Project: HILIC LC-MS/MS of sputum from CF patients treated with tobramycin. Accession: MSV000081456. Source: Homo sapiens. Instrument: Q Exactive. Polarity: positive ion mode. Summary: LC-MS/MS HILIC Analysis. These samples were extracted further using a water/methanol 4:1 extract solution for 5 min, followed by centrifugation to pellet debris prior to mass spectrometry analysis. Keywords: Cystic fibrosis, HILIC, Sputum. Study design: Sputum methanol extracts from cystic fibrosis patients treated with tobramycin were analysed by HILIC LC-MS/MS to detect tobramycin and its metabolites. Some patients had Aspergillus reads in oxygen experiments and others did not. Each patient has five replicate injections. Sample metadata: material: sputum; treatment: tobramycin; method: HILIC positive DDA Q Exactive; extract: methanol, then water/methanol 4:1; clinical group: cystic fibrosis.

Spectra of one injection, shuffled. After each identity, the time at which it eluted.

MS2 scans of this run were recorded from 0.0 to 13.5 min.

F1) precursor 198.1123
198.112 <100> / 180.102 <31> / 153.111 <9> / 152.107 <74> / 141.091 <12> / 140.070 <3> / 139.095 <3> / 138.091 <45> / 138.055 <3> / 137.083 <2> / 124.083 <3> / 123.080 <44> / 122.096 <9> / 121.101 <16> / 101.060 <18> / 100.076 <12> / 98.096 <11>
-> Ion C10H16NO3+, likely [M+H]+ of C10H15NO3; structure open. Retention 0.70 min.
Peak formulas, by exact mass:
198.112 = precursor
180.102 = C10H14NO2+ (loss of H2O)
152.107 = C9H14NO+ (loss of CH2O2)
141.091 = C8H13O2+ (loss of C2H3NO)
138.091 = C8H12NO+ (loss of C2H4O2)
138.055 = C7H8NO2+ (loss of C3H8O)
123.080 = C8H11O+ (loss of C2H5NO2)
122.096 = C8H12N+ (loss of C2H4O3)
121.101 = C9H13+ (loss of CH3NO3)
101.060 = C5H9O2+ (loss of C5H7NO)
100.076 = C5H10NO+ (loss of C5H6O2)
98.096 = C6H12N+
Possible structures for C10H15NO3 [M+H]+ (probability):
1,6-octadienoylglycine, CC=CCCCC(C=O)=NCC(=O)O: 0.09
not listed: 0.91

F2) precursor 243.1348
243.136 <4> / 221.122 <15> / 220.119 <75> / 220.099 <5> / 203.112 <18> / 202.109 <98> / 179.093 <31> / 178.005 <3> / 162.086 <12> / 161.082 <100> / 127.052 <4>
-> The ion is C12H15N6+. Another ion of the same compound would help confirm this. Retention 0.06 min.
Peak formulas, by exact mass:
243.136 = precursor
202.109 = C10H12N5+ (loss of C2H3N)
161.082 = C8H9N4+ (loss of C4H6N2)

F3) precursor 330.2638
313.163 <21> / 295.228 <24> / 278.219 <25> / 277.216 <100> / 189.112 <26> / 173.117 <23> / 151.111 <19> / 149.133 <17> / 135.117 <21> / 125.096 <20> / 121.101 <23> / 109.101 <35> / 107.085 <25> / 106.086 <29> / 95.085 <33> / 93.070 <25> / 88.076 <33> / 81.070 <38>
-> The ion is C18H36NO4+. Retention 0.53 min.
Peak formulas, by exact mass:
295.228 = C18H31O3+ (loss of H2O + NH3)
277.216 = C18H29O2+ (loss of 2 H2O + NH3)
189.112 = C9H17O4+
173.117 = C9H17O3+
151.111 = C10H15O+
149.133 = C11H17+
135.117 = C10H15+
125.096 = C8H13O+
121.101 = C9H13+
109.101 = C8H13+
107.085 = C8H11+
95.085 = C7H11+
93.070 = C7H9+
81.070 = C6H9+

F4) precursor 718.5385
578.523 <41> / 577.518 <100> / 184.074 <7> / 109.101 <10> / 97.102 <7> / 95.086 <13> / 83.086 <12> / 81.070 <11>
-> The ion is C39H77NO8P+. Class: Glycerophospholipids. Retention 3.52 min.
Peak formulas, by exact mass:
577.518 = C37H69O4+
184.074 = C5H15NO4P+
109.101 = C8H13+
95.086 = C7H11+
83.086 = C6H11+
81.070 = C6H9+

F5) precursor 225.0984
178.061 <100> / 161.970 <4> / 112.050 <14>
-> Tentative composition C9H13N4O3+. Retention 0.49 min.
Peak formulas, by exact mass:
178.061 = C8H8N3O2+ (loss of CH5NO)
112.050 = C4H6N3O+
